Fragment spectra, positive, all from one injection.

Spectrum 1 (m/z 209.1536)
55.054, 19% [C4H7+ loss of C9H14O2]; 69.070, 17% [C5H9+ loss of C8H12O2]; 71.049, 26% [C4H7O+ loss of C9H14O]; 79.054, 14% [C6H7+ loss of C7H14O2]; 83.049, 31% [C5H7O+ loss of C8H14O];
83.085, 15% [C6H11+ loss of C7H10O2]; 93.070, 26% [C7H9+ loss of C6H12O2]; 95.049, 12% [C6H7O+ loss of C7H14O]; 105.070, 14% [C8H9+ loss of C5H12O2]; 107.049, 11% [C7H7O+ loss of C6H14O];
107.086, 38% [C8H11+ loss of C5H10O2]; 109.102, 8% [C8H13+ loss of C5H8O2]; 121.065, 37% [C8H9O+ loss of C5H12O]; 121.101, 39% [C9H13+ loss of C4H8O2]; 125.060, 11% [C7H9O2+ loss of C6H12];
131.086, 93% [C10H11+ loss of C3H10O2]; 133.101, 8% [C10H13+ loss of C3H8O2]; 145.101, 40% [C11H13+ loss of C2H8O2]; 149.060, 17%; 149.096, 100% [C10H13O+ loss of C3H8O];
151.112, 27% [C10H15O+ loss of C3H6O]; 153.055, 19%; 153.091, 10% [C9H13O2+ loss of C4H8]; 163.112, 40% [C11H15O+ loss of C2H6O]; 167.070, 9%;
167.143, 43% [C11H19O+ loss of C2H2O]; 191.107, 61%; 209.154, 35% [C13H21O2+ precursor]
Ion formula C13H21O2+; adduct and structure open. RT 2.8 min. Energy setting: 30.

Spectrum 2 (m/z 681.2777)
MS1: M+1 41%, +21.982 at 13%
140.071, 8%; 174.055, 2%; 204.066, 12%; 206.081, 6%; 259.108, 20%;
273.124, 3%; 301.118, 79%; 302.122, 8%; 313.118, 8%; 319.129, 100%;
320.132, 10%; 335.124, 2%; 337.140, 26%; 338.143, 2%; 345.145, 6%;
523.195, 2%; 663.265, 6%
Not annotated. RT 2.8 min. Energy setting: 30.

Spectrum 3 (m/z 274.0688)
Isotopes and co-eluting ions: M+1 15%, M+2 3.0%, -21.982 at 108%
70.065, 3% [C4H8N+]; 72.081, 4% [C4H10N+]; 84.081, 5% [C5H10N+ loss of C7H3NaO5]; 86.096, 6%; 88.039, 7% [C3H6NO2+ loss of C9H7NaO3];
100.076, 3% [C5H10NO+ loss of C7H3NaO4]; 110.071, 4%; 110.975, 3%; 120.081, 10% [C8H10N+ loss of C4H3NaO5]; 121.065, 7% [C8H9O+ loss of C4H4NNaO4];
127.000, 10% [C3H4NaO4+ loss of C9H9NO]; 142.063, 10% [C8H9NNa+ loss of C4H4O5]; 149.060, 3% [C9H9O2+ loss of C3H4NNaO3]; 152.057, 5%; 159.092, 13%;
179.003, 4%; 184.076, 7%; 188.068, 10% [C9H11NNaO2+ loss of C3H2O3]; 197.013, 4%; 202.086, 23%;
228.102, 58%; 229.104, 5%; 230.079, 59% [C11H13NNaO3+ loss of CO2]; 231.082, 4%; 241.086, 4%;
256.099, 4%; 258.078, 4%; 274.069, 100% [C12H13NNaO5+ precursor]
Ion formula C12H13NNaO5+; adduct and structure open. This ion alone may not settle the call. RT 2.8 min. Energy setting: 30.

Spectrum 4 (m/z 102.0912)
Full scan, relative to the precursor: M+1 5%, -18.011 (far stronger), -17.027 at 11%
41.039, 2%; 42.034, 3% [C2H4N+ loss of C3H8O]; 43.018, 2% [C2H3O+ loss of C3H9N]; 43.054, 2%; 44.049, 2%;
45.034, 2%; 56.050, 6% [C3H6N+ loss of C2H6O]; 56.965, 5%; 57.070, 6% [C4H9+ loss of CH3NO]; 58.065, 17% [C3H8N+ loss of C2H4O];
59.049, 1%; 59.060, 2%; 60.044, 49% [C2H6NO+ loss of C3H6]; 61.007, 2%; 70.013, 21%;
74.024, 1%; 74.060, 2%; 79.018, 32%; 84.044, 2%; 84.081, 44% [C5H10N+ loss of H2O];
85.028, 3%; 85.065, 6% [C5H9O+ loss of NH3]; 86.026, 2%; 86.096, 17%; 88.023, 4%;
90.028, 1%; 99.034, 1%; 102.091, 100% [C5H12NO+ precursor]
Ion formula C5H12NO+; adduct and structure open. RT 2.8 min. Energy setting: 30.

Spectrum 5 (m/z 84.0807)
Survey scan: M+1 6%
41.039, 4%; 42.034, 100% [C2H4N+ loss of C3H6]; 43.054, 8% [C3H7+ loss of C2H3N]; 55.054, 6% [C4H7+ loss of CH3N]; 84.081, 9% [C5H10N+ precursor]
Ion formula C5H10N+; adduct and structure open. Class: Organonitrogen compounds. RT 2.8 min. Energy setting: 30.

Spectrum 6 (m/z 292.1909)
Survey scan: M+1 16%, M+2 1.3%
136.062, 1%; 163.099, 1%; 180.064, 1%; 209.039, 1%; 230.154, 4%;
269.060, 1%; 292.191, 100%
No confident match or formula. RT 2.9 min. Energy setting: 30.

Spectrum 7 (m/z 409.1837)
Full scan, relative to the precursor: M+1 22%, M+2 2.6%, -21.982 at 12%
70.065, 1%; 86.096, 2%; 120.081, 1%; 140.071, 1%; 166.086, 1%;
178.050, 1%; 201.037, 1%; 203.053, 34% [C6H12NaO6+]; 204.055, 1%; 206.045, 1%;
215.139, 1%; 219.063, 2% [C10H12NaO4+ loss of C9H18O4]; 229.120, 3% [C13H18NaO2+ loss of C6H12O6]; 409.182, 100% [C19H30NaO8+ precursor]
C19H30NaO8+; most likely C19H30O8 as [M+Na]+. No structure assigned. RT 2.9 min. Energy setting: 30.

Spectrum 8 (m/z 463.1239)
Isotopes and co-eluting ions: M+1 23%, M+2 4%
72.081, 3%; 86.097, 2%; 118.086, 2%; 136.062, 3%; 283.059, 2%;
301.071, 3%; 313.071, 100% [C17H13O6+ loss of C5H10O5]; 314.075, 10%; 325.070, 2%; 339.087, 13% [C19H15O6+ loss of C3H8O5];
343.082, 54% [C18H15O7+ loss of C4H8O4]; 344.085, 6%; 353.103, 16% [C20H17O6+ loss of C2H6O5]; 367.082, 49% [C20H15O7+ loss of C2H8O4]; 368.086, 6%;
379.081, 8% [C21H15O7+ loss of CH8O4]; 381.097, 4% [C21H17O7+ loss of CH6O4]; 391.082, 15% [C22H15O7+ loss of H8O4]; 397.092, 20% [C21H17O8+ loss of CH6O3]; 398.097, 3%;
409.092, 24% [C22H17O8+ loss of 3 H2O]; 410.093, 3%; 427.103, 28% [C22H19O9+ loss of 2 H2O]; 428.106, 4%; 445.112, 13% [C22H21O10+ loss of H2O]
Ion formula C22H23O11+; adduct and structure open. RT 2.9 min. Energy setting: 30.

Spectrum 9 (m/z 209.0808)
55.054, 7% [C4H7+ loss of C7H6O4]; 83.049, 10% [C5H7O+ loss of C6H6O3]; 83.086, 5%; 91.054, 3%; 93.070, 3%;
95.049, 6% [C6H7O+ loss of C5H6O3]; 99.044, 3%; 106.041, 3%; 107.049, 3%; 107.086, 5% [C8H11+ loss of C3H2O4];
109.101, 4%; 120.081, 8%; 121.065, 7% [C8H9O+ loss of C3H4O3]; 121.101, 10% [C9H13+ loss of C2O4]; 125.096, 8% [C8H13O+ loss of C3O3];
149.060, 11% [C9H9O2+ loss of C2H4O2]; 149.096, 6%; 149.133, 3%; 151.112, 10%; 153.091, 7% [C9H13O2+ loss of C2O2];
163.148, 4%; 167.070, 100% [C9H11O3+ loss of C2H2O]; 167.143, 12%; 168.074, 4%; 177.055, 13% [C10H9O3+ loss of CH4O];
181.086, 5% [C10H13O3+ loss of CO]; 191.143, 6%; 209.081, 11% [C11H13O4+ precursor]
Ion formula C11H13O4+; adduct and structure open. RT 2.9 min. Energy setting: 30.

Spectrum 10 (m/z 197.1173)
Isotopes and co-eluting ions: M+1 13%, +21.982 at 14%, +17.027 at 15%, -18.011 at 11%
91.054, 2% [C7H7+ loss of C4H10O3]; 93.070, 3% [C7H9+ loss of C4H8O3]; 105.034, 6%; 105.070, 2% [C8H9+ loss of C3H8O3]; 107.086, 71% [C8H11+ loss of C3H6O3];
108.089, 2%; 109.101, 4% [C8H13+ loss of C3H4O3]; 111.984, 5%; 119.086, 3% [C9H11+ loss of C2H6O3]; 121.065, 2% [C8H9O+ loss of C3H8O2];
132.958, 5%; 133.101, 27% [C10H13+ loss of CH2O2 + H2O]; 135.117, 18% [C10H15+ loss of CH2O3]; 137.060, 6% [C8H9O2+ loss of C3H8O]; 137.096, 3% [C9H13O+ loss of C2H4O2];
150.969, 1%; 151.076, 2% [C9H11O2+ loss of C2H6O]; 151.112, 5% [C10H15O+ loss of CH2O2]; 152.107, 2%; 155.974, 16%;
161.096, 15% [C11H13O+ loss of 2 H2O]; 167.107, 2%; 173.985, 4%; 179.107, 33% [C11H15O2+ loss of H2O]; 185.049, 2%;
197.117, 100% [C11H17O3+ precursor]
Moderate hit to Loliolide, C12(C)CC(O)CC(C)(C)C1=CC(=O)O2; C11H16O3 as [M+H]+. The formula is firmer than the structure. RT 2.9 min. Energy setting: 30.

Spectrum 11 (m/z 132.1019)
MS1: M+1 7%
86.096, 100% [C5H12N+ loss of CH2O2]; 87.100, 4%; 103.054, 3%; 132.102, 13% [C6H14NO2+ precursor]
C6H14NO2+; most likely C6H13NO2 as [M+H]+. No structure assigned. RT 2.9 min. Energy setting: 30.
Candidates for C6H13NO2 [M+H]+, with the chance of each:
2-(propylamino)propanoic acid, CCCNC(C)C(=O)O 0.07
Leucine, CC(C)CC(N)C(=O)O 0.07
not listed 0.86

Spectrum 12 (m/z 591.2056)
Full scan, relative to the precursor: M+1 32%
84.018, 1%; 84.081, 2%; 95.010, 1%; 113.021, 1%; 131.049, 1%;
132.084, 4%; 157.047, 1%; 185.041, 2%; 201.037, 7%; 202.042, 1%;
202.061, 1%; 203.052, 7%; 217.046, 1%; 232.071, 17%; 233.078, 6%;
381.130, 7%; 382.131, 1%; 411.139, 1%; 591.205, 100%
No confident match or formula. RT 2.9 min. Energy setting: 30.

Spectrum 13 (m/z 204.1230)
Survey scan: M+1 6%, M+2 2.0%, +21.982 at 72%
83.086, 2%; 86.096, 100% [C5H12N+ loss of C4H6O4]; 87.100, 2%; 102.055, 4%; 119.085, 2%;
132.102, 13% [C6H14NO2+ loss of C3H4O2]; 133.101, 2%; 146.060, 5%; 147.117, 3%; 158.118, 91% [C8H16NO2+ loss of CH2O2];
159.120, 4%; 161.060, 4%; 163.019, 2%; 172.039, 5%; 177.127, 3%;
186.113, 2%; 188.071, 9%
Ion formula C9H18NO4+; adduct and structure open. Class: Carboxylic acids and derivatives. RT 2.9 min. Energy setting: 30.

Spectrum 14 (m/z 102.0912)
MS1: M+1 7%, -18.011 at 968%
41.039, 2%; 42.034, 4% [C2H4N+ loss of C3H8O]; 43.018, 2% [C2H3O+ loss of C3H9N]; 43.054, 2% [C3H7+ loss of C2H5NO]; 44.049, 1%;
45.034, 1%; 56.050, 6% [C3H6N+ loss of C2H6O]; 56.965, 6%; 57.070, 5% [C4H9+ loss of CH3NO]; 58.065, 15% [C3H8N+ loss of C2H4O];
59.049, 1%; 59.060, 2%; 60.044, 51% [C2H6NO+ loss of C3H6]; 61.007, 5%; 70.013, 27%;
74.024, 1%; 74.060, 2%; 79.018, 35%; 84.044, 1%; 84.081, 40% [C5H10N+ loss of H2O];
85.028, 3%; 85.065, 5% [C5H9O+ loss of NH3]; 86.026, 2%; 86.096, 15%; 88.023, 4%;
99.033, 1%; 100.042, 1%; 102.091, 100% [C5H12NO+ precursor]
Ion formula C5H12NO+; adduct and structure open. RT 2.9 min. Energy setting: 30.

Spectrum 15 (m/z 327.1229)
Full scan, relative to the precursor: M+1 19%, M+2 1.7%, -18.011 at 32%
88.076, 5%; 91.054, 26% [C7H7+]; 131.049, 5% [C9H7O+ loss of C10H12O4]; 133.029, 6% [C8H5O2+ loss of C11H14O3]; 137.060, 100% [C8H9O2+ loss of C11H10O3];
147.044, 27% [C9H7O2+ loss of C10H12O3]; 149.027, 6%; 161.060, 72% [C10H9O2+ loss of C9H10O3]; 162.065, 6%; 163.076, 7% [C10H11O2+ loss of C9H8O3];
173.060, 12% [C11H9O2+ loss of C8H10O3]; 175.075, 7% [C11H11O2+ loss of C8H8O3]; 203.069, 9%; 247.075, 7% [C17H11O2+ loss of C2H8O3]; 249.092, 8% [C17H13O2+ loss of C2H6O3];
259.075, 7% [C18H11O2+ loss of CH8O3]; 265.086, 6% [C17H13O3+ loss of C2H6O2]; 267.100, 7%; 277.086, 19% [C18H13O3+ loss of CH6O2]; 279.102, 6% [C18H15O3+ loss of CH4O2];
281.113, 6%; 291.102, 8% [C19H15O3+ loss of 2 H2O]; 294.088, 5%; 295.095, 10%; 297.113, 14% [C18H17O4+ loss of CH2O];
309.112, 22% [C19H17O4+ loss of H2O]; 311.093, 5%; 327.123, 60% [C19H19O5+ precursor]
Ion formula C19H19O5+; adduct and structure open. RT 2.9 min. Energy setting: 30.

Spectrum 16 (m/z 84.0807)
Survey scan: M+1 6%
41.039, 4%; 42.034, 100% [C2H4N+ loss of C3H6]; 43.054, 7% [C3H7+ loss of C2H3N]; 55.054, 5% [C4H7+ loss of CH3N]; 59.049, 3%;
84.081, 9% [C5H10N+ precursor]
Ion formula C5H10N+; adduct and structure open. RT 2.9 min. Energy setting: 30.

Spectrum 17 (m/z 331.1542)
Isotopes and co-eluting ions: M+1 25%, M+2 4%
60.044, 10%; 91.054, 7% [C7H7+]; 119.049, 7% [C8H7O+]; 137.060, 53% [C8H9O2+ loss of C11H14O3]; 149.060, 15% [C9H9O2+ loss of C10H14O3];
151.075, 100% [C9H11O2+ loss of C10H12O3]; 157.064, 11% [C11H9O+ loss of C8H14O4]; 161.060, 7% [C10H9O2+ loss of C9H14O3]; 163.075, 25% [C10H11O2+ loss of C9H12O3]; 189.091, 37% [C12H13O2+ loss of C7H10O3];
194.117, 12%; 195.081, 10% [C14H11O+ loss of C5H12O4]; 207.102, 6% [C12H15O3+ loss of C7H8O2]; 211.134, 6% [C12H19O3+ loss of C7H4O2]; 221.096, 6% [C16H13O+ loss of C3H10O4];
223.076, 8%; 225.091, 6% [C15H13O2+ loss of C4H10O3]; 227.107, 27% [C15H15O2+ loss of C4H8O3]; 249.091, 7% [C17H13O2+ loss of C2H10O3]; 253.086, 15% [C16H13O3+ loss of C3H10O2];
253.123, 18% [C17H17O2+ loss of C2H6O3]; 255.101, 36% [C16H15O3+ loss of C3H8O2]; 271.097, 6% [C16H15O4+ loss of C3H8O]; 281.117, 7% [C18H17O3+ loss of CH6O2]; 285.113, 29% [C17H17O4+ loss of C2H6O];
286.109, 30%; 287.129, 50%; 313.147, 18%
C19H23O5+; most likely C19H22O5 as [M+H]+. No structure assigned. RT 3.0 min. Energy setting: 30.

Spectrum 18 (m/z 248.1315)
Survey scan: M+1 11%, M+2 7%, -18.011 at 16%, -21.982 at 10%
55.054, 9% [C4H7+ loss of C7H15NO3S]; 67.054, 71% [C5H7+ loss of C6H15NO3S]; 69.070, 15% [C5H9+ loss of C6H13NO3S]; 71.049, 5% [C4H7O+ loss of C7H15NO2S]; 81.070, 11% [C6H9+ loss of C5H13NO3S];
83.086, 11% [C6H11+ loss of C5H11NO3S]; 88.039, 90% [C3H6NO2+ loss of C8H16OS]; 89.006, 5% [C3H5OS+ loss of C8H17NO2]; 97.102, 5% [C7H13+ loss of C4H9NO3S]; 107.085, 7% [C8H11+ loss of C3H11NO3S];
109.101, 100% [C8H13+ loss of C3H9NO3S]; 110.105, 5%; 120.081, 6% [C8H10N+ loss of C3H12O3S]; 127.112, 4%; 130.065, 3%;
136.062, 8%; 141.073, 13% [C8H13S+ loss of C3H9NO3]; 143.089, 4%; 147.044, 10%; 159.083, 73% [C8H15OS+ loss of C3H7NO2];
188.070, 13%; 189.074, 4%; 201.103, 7%; 201.168, 4%; 202.086, 13%;
230.121, 14% [C11H20NO2S+ loss of H2O]; 231.105, 26% [C11H19O3S+ loss of NH3]; 248.133, 33% [C11H22NO3S+ precursor]
C11H22NO3S+; most likely C11H21NO3S as [M+H]+. No structure assigned. RT 3.0 min. Energy setting: 30.

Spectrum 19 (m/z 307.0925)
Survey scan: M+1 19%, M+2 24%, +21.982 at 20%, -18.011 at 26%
55.054, 11% [C4H7+]; 81.070, 6% [C6H9+]; 83.086, 19% [C6H11+]; 130.065, 48% [C9H8N+ loss of C5H7NO6]; 138.092, 16% [C8H12NO+ loss of C6H3NO5];
144.011, 9%; 146.060, 9% [C9H8NO+ loss of C5H7NO5]; 152.057, 23%; 152.071, 7% [C8H10NO2+ loss of C6H5NO4]; 157.076, 100% [C10H9N2+ loss of C4H6O6];
158.060, 84% [C10H8NO+ loss of C4H7NO5]; 159.084, 27%; 162.022, 32%; 164.071, 43% [C9H10NO2+ loss of C5H5NO4]; 174.040, 29% [C6H8NO5+ loss of C8H7NO];
175.087, 81% [C10H11N2O+ loss of C4H4O5]; 182.081, 14% [C9H12NO3+ loss of C5H3NO3]; 190.017, 15%; 201.066, 7% [C11H9N2O2+ loss of C3H6O4]; 203.082, 10% [C11H11N2O2+ loss of C3H4O4];
208.028, 17%; 221.092, 8% [C11H13N2O3+ loss of C3H2O3]; 243.077, 22% [C13H11N2O3+ loss of CH2O2 + H2O]; 247.071, 6% [C12H11N2O4+ loss of C2H4O2]; 261.087, 71% [C13H13N2O4+ loss of CH2O2];
271.071, 5% [C14H11N2O4+ loss of 2 H2O]; 289.082, 22% [C14H13N2O5+ loss of H2O]; 307.093, 10% [C14H15N2O6+ precursor]
C14H15N2O6+; most likely C14H14N2O6 as [M+H]+. No structure assigned. RT 3.0 min. Energy setting: 30.

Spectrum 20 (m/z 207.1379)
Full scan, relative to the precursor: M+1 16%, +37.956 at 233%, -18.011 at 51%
85.028, 27% [C4H5O2+ loss of C9H14]; 105.070, 6% [C8H9+ loss of C5H10O2]; 107.086, 7% [C8H11+ loss of C5H8O2]; 109.101, 6% [C8H13+ loss of C5H6O2]; 118.065, 5%;
119.049, 10% [C8H7O+ loss of C5H12O]; 119.086, 7% [C9H11+ loss of C4H8O2]; 120.081, 11%; 121.101, 7% [C9H13+ loss of C4H6O2]; 123.081, 17% [C8H11O+ loss of C5H8O];
123.117, 29% [C9H15+ loss of C4H4O2]; 147.044, 11%; 147.117, 15% [C11H15+ loss of C2H4O2]; 149.096, 17% [C10H13O+ loss of C3H6O]; 151.076, 15% [C9H11O2+ loss of C4H8];
160.076, 7%; 161.060, 14%; 161.095, 7% [C11H13O+ loss of C2H6O]; 161.133, 12% [C12H17+ loss of CH2O2]; 162.022, 7%;
165.128, 8% [C11H17O+ loss of C2H2O]; 171.117, 6% [C13H15+ loss of 2 H2O]; 175.039, 15%; 179.070, 8%; 188.071, 7%;
189.091, 8%; 189.127, 38% [C13H17O+ loss of H2O]; 207.138, 100% [C13H19O2+ precursor]
Level 4: C13H19O2+. RT 3.0 min. Energy setting: 30.

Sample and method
Source: Medicago sativa (alfalfa silage)
Acquired on: Thermo Orbitrap Exploris 120
Treatment: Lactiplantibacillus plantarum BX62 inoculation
Material: alfalfa silage
Method: positive mode
Sample metadata: sample source: BX62 Silage; chromatography: Reversed phase; Phenomenex Kinetex HILIC (50 x 2.1 mm, 2.6 μm); factor: BX62 inoculation
Data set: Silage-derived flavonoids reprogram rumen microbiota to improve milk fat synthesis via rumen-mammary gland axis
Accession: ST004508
